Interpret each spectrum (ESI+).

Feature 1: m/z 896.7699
**Large (> 30 %)** 599.5037 [C39H67O4+]
**Medium (10–30 %)** 95.0854 [C7H11+]	263.2372 [C18H31O+]
**Small (≤ 10 %)** 93.0697 [C7H9+]	107.0855 [C8H11+]	109.1011 [C8H13+]	121.1012 [C9H13+]	123.1169 [C9H15+]	133.1013 [C10H13+]	135.1170 [C10H15+]	137.1326 [C10H17+]	149.1326 [C11H17+]	161.1326 [C12H17+]	163.1483 [C12H19+]	175.1482 [C13H19+]	245.2268 [C18H29+]	337.2744 [C21H37O3+]	600.5089
Level 3: TG 54:6 | C57H98O6 | [M+NH4]+. Eluted at 1604 s.

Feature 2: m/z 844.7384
**Large (> 30 %)** 547.4724 [C35H63O4+]	599.5038 [C39H67O4+]
**Medium (10–30 %)** 95.0854 [C7H11+]	109.1011 [C8H13+]	263.2373 [C18H31O+]	573.4883 [C37H65O4+]
**Small (≤ 10 %)** 121.1012 [C9H13+]	123.1170 [C9H15+]	135.1170 [C10H15+]	137.1327 [C10H17+]	149.1327 [C11H17+]	211.2059 [C14H27O+]	245.2267 [C18H29+]	545.4577 [C35H61O4+]	601.5189 [C39H69O4+]
Level 3: TG 50:4 | C53H94O6 | [M+NH4]+. Only the total of carbons and double bonds is known. Eluted at 1598 s.

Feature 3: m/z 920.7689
**Large (> 30 %)** 599.4897 [C38H65NO4+•]	601.5073 [C38H67NO4+•]	623.4707	903.7174
**Medium (10–30 %)** 621.4734 [C40H63NO4+•]	625.4798
**Small (≤ 10 %)** 287.2214 [C16H31O4+]	337.2628	573.4636	597.4768	647.5080	885.6915
The ion is C59H102NO6+. Eluted at 1601 s.

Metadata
Sample origin: Homo sapiens
Mass spectrometer: LTQ Velos ETD
Run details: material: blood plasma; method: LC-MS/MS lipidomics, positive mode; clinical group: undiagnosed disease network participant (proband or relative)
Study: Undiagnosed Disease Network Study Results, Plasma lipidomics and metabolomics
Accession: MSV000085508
